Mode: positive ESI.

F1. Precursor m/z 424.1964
69.034 (rel. 37) 71.050 (rel. 57)[C4H7O+]
93.070 (rel. 68)[C7H9+] 96.045 (rel. 62)[C5H6NO+]
114.055 (rel. 1000)[C5H8NO2+] 121.101 (rel. 64)[C9H13+]
424.195 (rel. 50)[C21H30NO8+ precursor]
Result: Best formula C21H29NO8 as [M+H]+; not identified further. CE 27.5.

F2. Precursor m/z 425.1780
81.071 (rel. 64)[C6H9+] 95.086 (rel. 34)
243.047 (rel. 141)[C8H12NaO7+] 245.063 (rel. 102)[C8H14NaO7+]
287.037 (rel. 1000)[C9H12NaO9+] 289.053 (rel. 919)[C9H14NaO9+]
381.188 (rel. 71)[C18H30NaO7+ (CO2 lost)] 425.178 (rel. 698)[C19H30NaO9+ precursor]
Result: Ion C19H30NaO9+, likely [M+Na]+ of C19H30O9; structure open. Estimated probability 0.98. CE 27.5.
Candidates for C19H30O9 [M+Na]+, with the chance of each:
C=CC(C)(CCC=C(C)C)OC1OC(COC(=O)CC(=O)O)C(O)C(O)C1O (49%)
CC(C)=CCCC(C)=CCOC1OC(COC(=O)CC(=O)O)C(O)C(O)C1O (18%)
other (33%)

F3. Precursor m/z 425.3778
67.055 (rel. 327)[C5H7+] 69.071 (rel. 400)[C5H9+]
81.071 (rel. 567)[C6H9+] 89.060 (rel. 282)
93.070 (rel. 569)[C7H9+] 95.086 (rel. 687)[C7H11+]
105.070 (rel. 444)[C8H9+] 107.086 (rel. 498)[C8H11+]
109.102 (rel. 370)[C8H13+] 115.138 (rel. 224)
123.117 (rel. 284)[C9H15+] 135.117 (rel. 453)[C10H15+]
136.991 (rel. 263) 145.101 (rel. 266)[C11H13+]
161.132 (rel. 248) 210.081 (rel. 289)
425.378 (rel. 1000)[C30H49O+ precursor]
Result: Composition C30H49O+; not identified further. Estimated probability 0.99. CE 27.5.

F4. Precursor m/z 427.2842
69.071 (rel. 1000)[C5H9+] 81.070 (rel. 230)[C6H9+]
93.070 (rel. 117)[C7H9+] 97.065 (rel. 283)[C6H9O+]
99.081 (rel. 105)[C6H11O+] 105.070 (rel. 117)[C8H9+]
107.086 (rel. 104)[C8H11+] 109.101 (rel. 160)[C8H13+]
123.081 (rel. 110)[C8H11O+] 143.085 (rel. 109)[C11H11+]
145.101 (rel. 175)[C11H13+] 171.080 (rel. 110)[C12H11O+]
173.096 (rel. 240)[C12H13O+] 189.091 (rel. 104)[C12H13O2+]
191.106 (rel. 163)[C12H15O2+] 197.132 (rel. 127)[C15H17+]
225.127 (rel. 111)[C16H17O+] 255.174 (rel. 121)[C18H23O+]
265.159 (rel. 135)[C19H21O+] 283.169 (rel. 230)[C19H23O2+]
301.180 (rel. 283)[C19H25O3+] 313.216 (rel. 143)[C21H29O2+]
331.227 (rel. 243)[C21H31O3+ (C6H8O lost)] 335.200 (rel. 111)
353.210 (rel. 200)[C23H29O3+ (C4H10O lost)] 371.221 (rel. 110)[C23H31O4+ (C4H8 lost)]
409.273 (rel. 502)[C27H37O3+ (H2O lost)] 427.284 (rel. 820)[C27H39O4+ precursor]
Result: Composition C27H39O4+; not identified further. Class: Steroids and steroid derivatives. Estimated probability 0.99. CE 27.5.

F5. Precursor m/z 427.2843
69.071 (rel. 532)[C5H9+] 79.055 (rel. 110)[C6H7+]
81.070 (rel. 312)[C6H9+] 91.055 (rel. 114)[C7H7+]
93.070 (rel. 153)[C7H9+] 97.065 (rel. 113)[C6H9O+]
99.081 (rel. 116)[C6H11O+] 105.070 (rel. 131)[C8H9+]
107.086 (rel. 133)[C8H11+] 109.101 (rel. 106)[C8H13+]
119.086 (rel. 110)[C9H11+] 131.085 (rel. 118)[C10H11+]
133.101 (rel. 88)[C10H13+] 143.086 (rel. 108)[C11H11+]
145.101 (rel. 263)[C11H13+] 147.080 (rel. 92)[C10H11O+]
173.096 (rel. 173)[C12H13O+] 191.106 (rel. 152)[C12H15O2+]
197.132 (rel. 93)[C15H17+] 201.164 (rel. 95)[C15H21+]
283.169 (rel. 115)[C19H23O2+] 301.180 (rel. 175)[C19H25O3+]
302.187 (rel. 85)[C19H26O3+•] 331.227 (rel. 95)[C21H31O3+ (C6H8O lost)]
353.211 (rel. 184)[C23H29O3+ (C4H10O lost)] 409.273 (rel. 475)[C27H37O3+ (H2O lost)]
412.261 (rel. 177)[C26H36O4+•] 427.284 (rel. 1000)[C27H39O4+ precursor]
Result: Composition C27H39O4+; not identified further. Class: Steroids and steroid derivatives. Estimated probability 1.00. CE 27.5.
Candidates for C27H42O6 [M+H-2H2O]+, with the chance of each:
shidasterone, CC1(C)CCC(C(C)(O)C2CCC3(O)C4=CC(=O)C5CC(O)C(O)CC5(C)C4CCC23C)O1 (10%)
other (90%)

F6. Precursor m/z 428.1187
71.050 (rel. 37) 114.055 (rel. 1000)[C5H8NO2+]
153.018 (rel. 450)[C7H5O4+] 266.066 (rel. 648)[C12H12NO6+]
Result: Tentative composition C18H22NO11+. Estimated probability 0.64. CE 27.5.

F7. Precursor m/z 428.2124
53.039 (rel. 38) 55.019 (rel. 51)[C3H3O+]
55.055 (rel. 71)[C4H7+] 57.034 (rel. 35)
57.071 (rel. 93)[C4H9+] 61.029 (rel. 34)
69.034 (rel. 130)[C4H5O+] 73.029 (rel. 37)
81.034 (rel. 160)[C5H5O+] 81.071 (rel. 37)
85.029 (rel. 340)[C4H5O2+] 87.008 (rel. 112)[C3H3O3+]
89.060 (rel. 294)[C4H9O2+] 97.029 (rel. 114)[C5H5O2+]
99.045 (rel. 53)[C5H7O2+] 101.096 (rel. 116)[C6H13O+]
105.019 (rel. 97)[C3H5O4+] 107.071 (rel. 308)[C4H11O3+]
109.029 (rel. 114)[C6H5O2+] 127.039 (rel. 192)[C6H7O3+]
145.049 (rel. 92)[C6H9O4+] 159.029 (rel. 53)[C6H7O5+]
163.133 (rel. 1000)[C8H19O3+] 164.137 (rel. 32)
231.051 (rel. 31)
Result: Ion C17H34NO11+, likely [M+NH4]+ of C17H30O11; structure open. Class: Organooxygen compounds. Estimated probability 0.97. CE 27.5.
Candidates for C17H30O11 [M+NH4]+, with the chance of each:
CCCCOCCOCCOC1OC(COC(=O)CC(=O)O)C(O)C(O)C1O (in silico) (22%)
other (78%)

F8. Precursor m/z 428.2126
57.034 (rel. 249)[C3H5O+] 69.034 (rel. 232)[C4H5O+]
75.045 (rel. 141)[C3H7O2+] 79.055 (rel. 110)[C6H7+]
83.050 (rel. 288)[C5H7O+] 85.029 (rel. 789)[C4H5O2+]
93.034 (rel. 110)[C6H5O+] 93.070 (rel. 105)[C7H9+]
97.029 (rel. 186)[C5H5O2+] 97.065 (rel. 250)[C6H9O+]
111.045 (rel. 431)[C6H7O2+] 114.055 (rel. 402)
119.050 (rel. 723)[C8H7O+] 121.065 (rel. 102)[C8H9O+]
125.060 (rel. 371)[C7H9O2+] 127.039 (rel. 166)[C6H7O3+]
137.060 (rel. 112)[C8H9O2+] 143.070 (rel. 363)[C7H11O3+]
145.049 (rel. 196)[C6H9O4+] 149.060 (rel. 549)[C9H9O2+]
153.018 (rel. 137)[C7H5O4+] 159.065 (rel. 155)[C7H11O4+]
167.070 (rel. 1000)[C9H11O3+] 185.081 (rel. 694)[C9H13O4+]
199.096 (rel. 878)[C10H15O4+] 217.107 (rel. 788)[C10H17O5+]
249.133 (rel. 196)[C11H21O6+] 301.107 (rel. 96)
Result: Composition C17H34NO11+; not identified further. Class: Organooxygen compounds. Estimated probability 0.98. CE 27.5.

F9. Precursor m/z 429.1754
57.034 (rel. 62)[C3H5O+] 69.034 (rel. 83)[C4H5O+]
70.066 (rel. 50) 73.048 (rel. 62)
79.055 (rel. 46)[C6H7+] 81.034 (rel. 57)[C5H5O+]
85.029 (rel. 168)[C4H5O2+] 91.058 (rel. 74)
97.029 (rel. 62)[C5H5O2+] 103.055 (rel. 122)[C8H7+]
105.070 (rel. 471)[C8H9+] 109.029 (rel. 43)[C6H5O2+]
115.054 (rel. 68)[C9H7+] 118.042 (rel. 83)
127.039 (rel. 51)[C6H7O3+] 131.050 (rel. 58)[C9H7O+]
132.057 (rel. 65) 133.065 (rel. 379)[C9H9O+]
146.036 (rel. 288)[C9H6O2+•] 153.018 (rel. 152)[C7H5O4+]
161.060 (rel. 848)[C10H9O2+] 163.039 (rel. 66)[C9H7O3+]
163.076 (rel. 48)[C10H11O2+] 178.062 (rel. 1000)[C10H10O3+•]
191.070 (rel. 74)[C11H11O3+] 193.086 (rel. 931)[C11H13O3+]
359.028 (rel. 107) 411.198 (rel. 70)
Result: Composition C20H29O10+; not identified further. Estimated probability 1.00. CE 27.5.
Candidates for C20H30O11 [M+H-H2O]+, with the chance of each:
COc1cc(C=CCO)cc(OC)c1OC(CO)COC1OC(CO)C(O)C(O)C1O (12%)
other (88%)

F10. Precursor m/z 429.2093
85.029 (rel. 7) 91.058 (rel. 7)
153.018 (rel. 8) 203.054 (rel. 21)[C6H12NaO6+]
411.198 (rel. 207)[C19H32NaO8+ (H2O lost)] 412.201 (rel. 12)
429.210 (rel. 1000)[C19H34NaO9+ precursor]
Result: Ion C19H34NaO9+, likely [M+Na]+ of C19H34O9; structure open. Estimated probability 0.92. CE 27.5.

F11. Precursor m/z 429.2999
67.055 (rel. 266)[C5H7+] 69.071 (rel. 366)[C5H9+]
79.055 (rel. 164)[C6H7+] 81.070 (rel. 323)[C6H9+]
91.055 (rel. 177)[C7H7+] 93.070 (rel. 362)[C7H9+]
95.086 (rel. 311)[C7H11+] 105.070 (rel. 353)[C8H9+]
107.086 (rel. 349)[C8H11+] 109.101 (rel. 578)[C8H13+]
119.086 (rel. 276)[C9H11+] 121.101 (rel. 219)[C9H13+]
131.086 (rel. 155)[C10H11+] 133.101 (rel. 140)[C10H13+]
143.085 (rel. 140)[C11H11+] 145.101 (rel. 213)[C11H13+]
157.101 (rel. 155)[C12H13+] 159.117 (rel. 144)[C12H15+]
161.132 (rel. 220)[C12H17+] 173.096 (rel. 223)[C12H13O+]
179.143 (rel. 154)[C12H19O+] 215.143 (rel. 142)[C15H19O+]
233.153 (rel. 136)[C15H21O2+] 301.179 (rel. 586)[C19H25O3+]
355.226 (rel. 188)[C23H31O3+ (C4H10O lost)] 393.278 (rel. 183)[C27H37O2+ (2 H2O lost)]
411.289 (rel. 653)[C27H39O3+ (H2O lost)] 429.300 (rel. 1000)[C27H41O4+ precursor]
Result: Composition C27H41O4+; not identified further. Class: Steroids and steroid derivatives. Estimated probability 1.00. CE 27.5.

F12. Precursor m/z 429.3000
55.055 (rel. 208)[C4H7+] 67.055 (rel. 394)[C5H7+]
69.071 (rel. 449)[C5H9+] 79.055 (rel. 257)[C6H7+]
81.070 (rel. 666)[C6H9+] 85.029 (rel. 381)[C4H5O2+]
91.055 (rel. 303)[C7H7+] 93.070 (rel. 669)[C7H9+]
95.086 (rel. 571)[C7H11+] 105.070 (rel. 565)[C8H9+]
107.086 (rel. 516)[C8H11+] 109.101 (rel. 839)[C8H13+]
119.086 (rel. 358)[C9H11+] 121.101 (rel. 331)[C9H13+]
127.039 (rel. 288)[C6H7O3+] 131.086 (rel. 292)[C10H11+]
133.101 (rel. 239)[C10H13+] 145.101 (rel. 331)[C11H13+]
157.101 (rel. 212)[C12H13+] 159.117 (rel. 251)[C12H15+]
161.133 (rel. 245)[C12H17+] 173.096 (rel. 284)[C12H13O+]
179.143 (rel. 207)[C12H19O+] 215.143 (rel. 213)[C15H19O+]
231.137 (rel. 213) 393.278 (rel. 222)[C27H37O2+ (2 H2O lost)]
411.289 (rel. 695)[C27H39O3+ (H2O lost)] 429.300 (rel. 1000)[C27H41O4+ precursor]
Result: Composition C27H41O4+; not identified further. Estimated probability 1.00. CE 27.5.

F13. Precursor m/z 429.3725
57.071 (rel. 136)[C4H9+] 67.055 (rel. 34)
71.086 (rel. 116)[C5H11+] 81.070 (rel. 53)[C6H9+]
85.102 (rel. 63)[C6H13+] 95.086 (rel. 59)[C7H11+]
107.086 (rel. 44)[C8H11+] 109.102 (rel. 53)[C8H13+]
119.086 (rel. 34) 135.080 (rel. 38)
137.096 (rel. 71)[C9H13O+] 149.096 (rel. 99)[C10H13O+]
163.111 (rel. 179)[C11H15O+] 164.083 (rel. 35)
165.091 (rel. 1000)[C10H13O2+] 175.112 (rel. 51)[C12H15O+]
177.091 (rel. 109)[C11H13O2+] 187.111 (rel. 34)
191.106 (rel. 96)[C12H15O2+] 201.128 (rel. 44)[C14H17O+]
205.122 (rel. 135)[C13H17O2+] 219.138 (rel. 61)[C14H19O2+]
401.341 (rel. 40)[C27H45O2+ (C2H4 lost)] 429.372 (rel. 402)[C29H49O2+ precursor]
Result: Composition C29H49O2+; not identified further. Class: Prenol lipids. Estimated probability 0.99. CE 27.5.
Candidates, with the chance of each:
Cc1c(C)c2c(c(C)c1O)C=CC(C)(CCCC(C)CCCC(C)CCCC(C)C)O2 as [M+H]+ (12%)
Tocopherylquinone, CC1=C(C)C(=O)C(CCC(C)(O)CCCC(C)CCCC(C)CCCC(C)C)=C(C)C1=O as [M+H-H2O]+ (9%)
Cc1c(C)c2c(c(C)c1O)CCC(C)(CCCC(C)CCCC(C)CCCC(C)(C)O)O2 as [M+H-H2O]+ (4%)
13-hydroxy-alpha-tocopherol, Cc1c(C)c2c(c(C)c1O)CCC(C)(CCCC(C)CCCC(C)CCCC(C)CO)O2 as [M+H-H2O]+ (3%)
other (72%)

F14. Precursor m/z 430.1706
53.039 (rel. 80)[C4H5+] 55.019 (rel. 104)[C3H3O+]
57.034 (rel. 83)[C3H5O+] 61.029 (rel. 61)[C2H5O2+]
69.034 (rel. 332)[C4H5O+] 69.071 (rel. 59)[C5H9+]
73.029 (rel. 84)[C3H5O2+] 81.034 (rel. 376)[C5H5O+]
81.071 (rel. 92)[C6H9+] 85.029 (rel. 1000)[C4H5O2+]
87.008 (rel. 357)[C3H3O3+] 93.070 (rel. 87)[C7H9+]
95.086 (rel. 79)[C7H11+] 97.029 (rel. 376)[C5H5O2+]
99.044 (rel. 181)[C5H7O2+] 105.019 (rel. 344)[C3H5O4+]
105.070 (rel. 72)[C8H9+] 107.086 (rel. 65)[C8H11+]
108.045 (rel. 93) 109.029 (rel. 384)[C6H5O2+]
109.101 (rel. 128)[C8H13+] 126.055 (rel. 55)
127.039 (rel. 783)[C6H7O3+] 145.049 (rel. 459)[C6H9O4+]
159.029 (rel. 283)[C6H7O5+] 231.049 (rel. 153)[C9H11O7+]
411.286 (rel. 63) 412.290 (rel. 59)
Result: Ion C19H28NO10+, likely [M+NH4]+ of C19H24O10; structure open. Estimated probability 0.95. CE 27.5.
Candidates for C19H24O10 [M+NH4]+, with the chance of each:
C=CCc1ccc(OC2OC(COC(=O)CC(=O)O)C(O)C(O)C2O)c(OC)c1 (26%)
other (74%)

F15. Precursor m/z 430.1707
53.039 (rel. 83)[C4H5+] 55.019 (rel. 109)[C3H3O+]
57.034 (rel. 68)[C3H5O+] 61.029 (rel. 71)[C2H5O2+]
69.034 (rel. 320)[C4H5O+] 71.050 (rel. 72)[C4H7O+]
73.029 (rel. 114)[C3H5O2+] 81.034 (rel. 352)[C5H5O+]
81.070 (rel. 48)[C6H9+] 85.029 (rel. 1000)[C4H5O2+]
87.008 (rel. 344)[C3H3O3+] 97.029 (rel. 384)[C5H5O2+]
99.044 (rel. 168)[C5H7O2+] 105.018 (rel. 281)[C3H5O4+]
105.070 (rel. 61)[C8H9+] 108.045 (rel. 77)
109.029 (rel. 329)[C6H5O2+] 109.101 (rel. 92)[C8H13+]
117.018 (rel. 59)[C4H5O4+] 126.055 (rel. 51)
127.039 (rel. 712)[C6H7O3+] 137.060 (rel. 169)[C8H9O2+]
145.049 (rel. 340)[C6H9O4+] 159.029 (rel. 292)[C6H7O5+]
165.091 (rel. 106)[C10H13O2+] 177.091 (rel. 49)[C11H13O2+]
189.091 (rel. 67)[C12H13O2+] 231.050 (rel. 133)[C9H11O7+]
Result: Ion C19H28NO10+, likely [M+NH4]+ of C19H24O10; structure open. Estimated probability 0.96. CE 27.5.
Candidates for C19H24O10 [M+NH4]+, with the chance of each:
C=CCc1ccc(OC2OC(COC(=O)CC(=O)O)C(O)C(O)C2O)c(OC)c1 (26%)
other (74%)

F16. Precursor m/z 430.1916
59.050 (rel. 600)[C3H7O+] 69.034 (rel. 65)[C4H5O+]
70.066 (rel. 64) 81.034 (rel. 68)[C5H5O+]
85.029 (rel. 56)[C4H5O2+] 87.045 (rel. 43)[C4H7O2+]
97.029 (rel. 50)[C5H5O2+] 101.060 (rel. 168)[C5H9O2+]
109.029 (rel. 32) 115.039 (rel. 90)[C5H7O3+]
116.071 (rel. 85) 127.039 (rel. 50)[C6H7O3+]
129.055 (rel. 1000)[C6H9O3+] 147.065 (rel. 209)[C6H11O4+]
153.018 (rel. 282)[C7H5O4+] 171.029 (rel. 32)
273.099 (rel. 46) 291.107 (rel. 128)
Result: Ion C16H32NO12+, likely [M+NH4]+ of C16H28O12; structure open. Estimated probability 0.93. CE 27.5.

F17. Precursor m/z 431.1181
69.034 (rel. 39) 79.018 (rel. 34)
81.034 (rel. 83)[C5H5O+] 97.029 (rel. 58)[C5H5O2+]
109.029 (rel. 59)[C6H5O2+] 125.023 (rel. 33)
127.039 (rel. 68)[C6H7O3+] 143.034 (rel. 60)[C6H7O4+]
153.018 (rel. 1000)[C7H5O4+] 171.029 (rel. 108)[C7H7O5+]
297.060 (rel. 96)[C13H13O8+] 315.070 (rel. 59)[C13H15O9+]
Result: Tentative composition C18H23O12+. Estimated probability 0.88. CE 27.5.

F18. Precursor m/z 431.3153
55.055 (rel. 65)[C4H7+] 67.055 (rel. 298)[C5H7+]
69.071 (rel. 186)[C5H9+] 79.055 (rel. 65)[C6H7+]
81.071 (rel. 159)[C6H9+] 93.070 (rel. 103)[C7H9+]
95.086 (rel. 152)[C7H11+] 105.070 (rel. 149)[C8H9+]
107.086 (rel. 121)[C8H11+] 109.101 (rel. 1000)[C8H13+]
119.086 (rel. 89)[C9H11+] 121.065 (rel. 102)[C8H9O+]
121.101 (rel. 73)[C9H13+] 127.112 (rel. 121)[C8H15O+]
133.101 (rel. 88)[C10H13+] 135.080 (rel. 221)[C9H11O+]
145.101 (rel. 73)[C11H13+] 147.080 (rel. 87)[C10H11O+]
147.117 (rel. 89)[C11H15+] 173.096 (rel. 153)[C12H13O+]
191.106 (rel. 127)[C12H15O2+] 227.142 (rel. 66)[C16H19O+]
283.168 (rel. 71) 285.185 (rel. 89)[C19H25O2+]
373.274 (rel. 119)[C24H37O3+ (C3H6O lost)] 395.294 (rel. 620)[C27H39O2+ (2 H2O lost)]
396.299 (rel. 71) 431.315 (rel. 436)[C27H43O4+ precursor]
Result: Composition C27H43O4+; not identified further. Estimated probability 0.99. CE 27.5.

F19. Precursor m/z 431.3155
67.055 (rel. 357)[C5H7+] 69.071 (rel. 419)[C5H9+]
79.055 (rel. 174)[C6H7+] 81.070 (rel. 564)[C6H9+]
91.055 (rel. 185)[C7H7+] 93.070 (rel. 306)[C7H9+]
95.086 (rel. 449)[C7H11+] 99.081 (rel. 119)[C6H11O+]
105.070 (rel. 313)[C8H9+] 107.086 (rel. 328)[C8H11+]
109.101 (rel. 837)[C8H13+] 119.086 (rel. 259)[C9H11+]
121.101 (rel. 256)[C9H13+] 123.080 (rel. 117)
131.086 (rel. 190)[C10H11+] 133.101 (rel. 190)[C10H13+]
135.117 (rel. 132) 143.085 (rel. 168)[C11H11+]
145.101 (rel. 281)[C11H13+] 147.117 (rel. 193)[C11H15+]
157.101 (rel. 163)[C12H13+] 159.117 (rel. 147)[C12H15+]
161.133 (rel. 145) 175.112 (rel. 169)[C12H15O+]
217.158 (rel. 153) 395.294 (rel. 279)[C27H39O2+ (2 H2O lost)]
413.304 (rel. 813)[C27H41O3+ (H2O lost)] 431.315 (rel. 1000)[C27H43O4+ precursor]
Result: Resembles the [M+H-H2O]+ spectrum of Ecdysone (CC(C(O)CCC(C)(C)O)C1CCC2(O)C3=CC(=O)C4CC(O)C(O)CC4(C)C3CCC12C, m/z 447.3105); the precursor differs by -O. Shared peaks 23, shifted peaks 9. That gives C27H43O4+. The formula is firmer than the structure. CE 27.5.

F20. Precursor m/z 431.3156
67.055 (rel. 420)[C5H7+] 69.071 (rel. 515)[C5H9+]
79.055 (rel. 234)[C6H7+] 81.071 (rel. 488)[C6H9+]
91.055 (rel. 199)[C7H7+] 93.070 (rel. 372)[C7H9+]
95.086 (rel. 501)[C7H11+] 105.070 (rel. 319)[C8H9+]
107.086 (rel. 392)[C8H11+] 109.101 (rel. 1000)[C8H13+]
119.086 (rel. 249)[C9H11+] 121.101 (rel. 240)[C9H13+]
131.085 (rel. 171)[C10H11+] 133.101 (rel. 153)[C10H13+]
143.085 (rel. 157)[C11H11+] 145.101 (rel. 214)[C11H13+]
147.116 (rel. 142)[C11H15+] 149.132 (rel. 128)[C11H17+]
157.101 (rel. 127)[C12H13+] 159.117 (rel. 141)[C12H15+]
161.133 (rel. 192)[C12H17+] 175.112 (rel. 165)[C12H15O+]
179.143 (rel. 130)[C12H19O+] 189.127 (rel. 129)[C13H17O+]
217.159 (rel. 216)[C15H21O+] 395.294 (rel. 300)[C27H39O2+ (2 H2O lost)]
413.305 (rel. 821)[C27H41O3+ (H2O lost)] 431.316 (rel. 423)[C27H43O4+ precursor]
Result: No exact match. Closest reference: Deoxycholic acid, CC(CCC(=O)O)C1CCC2C3CCC4CC(O)CCC4(C)C3CC(O)C12C ([M+H-H2O]+ 375.2894), shifted by +56.0262 (+C3H4O). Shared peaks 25, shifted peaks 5. That gives C27H43O4+. The link is tentative. CE 27.5.

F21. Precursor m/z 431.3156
55.055 (rel. 85)[C4H7+] 67.055 (rel. 191)[C5H7+]
69.071 (rel. 336)[C5H9+] 79.055 (rel. 98)[C6H7+]
81.071 (rel. 242)[C6H9+] 91.055 (rel. 123)[C7H7+]
93.070 (rel. 191)[C7H9+] 95.086 (rel. 334)[C7H11+]
105.070 (rel. 183)[C8H9+] 107.086 (rel. 183)[C8H11+]
109.101 (rel. 419)[C8H13+] 119.086 (rel. 169)[C9H11+]
121.101 (rel. 98)[C9H13+] 131.086 (rel. 110)[C10H11+]
133.101 (rel. 108)[C10H13+] 143.085 (rel. 96)[C11H11+]
145.101 (rel. 153)[C11H13+] 147.117 (rel. 91)[C11H15+]
157.101 (rel. 101)[C12H13+] 159.117 (rel. 88)[C12H15+]
173.096 (rel. 80)[C12H13O+] 175.112 (rel. 77)[C12H15O+]
267.174 (rel. 208) 285.185 (rel. 1000)[C19H25O2+]
339.231 (rel. 83) 395.294 (rel. 713)[C27H39O2+ (2 H2O lost)]
413.304 (rel. 446)[C27H41O3+ (H2O lost)] 431.316 (rel. 467)[C27H43O4+ precursor]
Result: Composition C27H43O4+; not identified further. Class: Steroids and steroid derivatives. Estimated probability 1.00. CE 27.5.

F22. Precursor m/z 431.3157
55.055 (rel. 100)[C4H7+] 67.055 (rel. 168)[C5H7+]
69.071 (rel. 243)[C5H9+] 79.055 (rel. 103)[C6H7+]
81.071 (rel. 239)[C6H9+] 83.086 (rel. 79)[C6H11+]
91.055 (rel. 111)[C7H7+] 93.070 (rel. 211)[C7H9+]
95.086 (rel. 265)[C7H11+] 105.070 (rel. 195)[C8H9+]
107.086 (rel. 175)[C8H11+] 109.101 (rel. 321)[C8H13+]
119.086 (rel. 166)[C9H11+] 121.101 (rel. 106)[C9H13+]
131.085 (rel. 92)[C10H11+] 133.101 (rel. 121)[C10H13+]
143.086 (rel. 79)[C11H11+] 145.101 (rel. 125)[C11H13+]
147.117 (rel. 80)[C11H15+] 157.101 (rel. 102)[C12H13+]
159.117 (rel. 103)[C12H15+] 173.096 (rel. 81)
175.112 (rel. 103)[C12H15O+] 285.185 (rel. 83)
395.294 (rel. 217)[C27H39O2+ (2 H2O lost)] 413.305 (rel. 1000)[C27H41O3+ (H2O lost)]
414.308 (rel. 121) 431.318 (rel. 143)[C27H43O4+ precursor]
Result: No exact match. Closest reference: Deoxycholic acid, CC(CCC(=O)O)C1CCC2C3CCC4CC(O)CCC4(C)C3CC(O)C12C ([M+H-H2O]+ 375.2894), shifted by +56.0262 (+C3H4O). (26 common, 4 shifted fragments) Ion formula C27H43O4+. The scaffold is a hypothesis. CE 27.5.

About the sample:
Study organism: Stachyurus yunnanensis
Mass spectrometer: Q Exactive
Study: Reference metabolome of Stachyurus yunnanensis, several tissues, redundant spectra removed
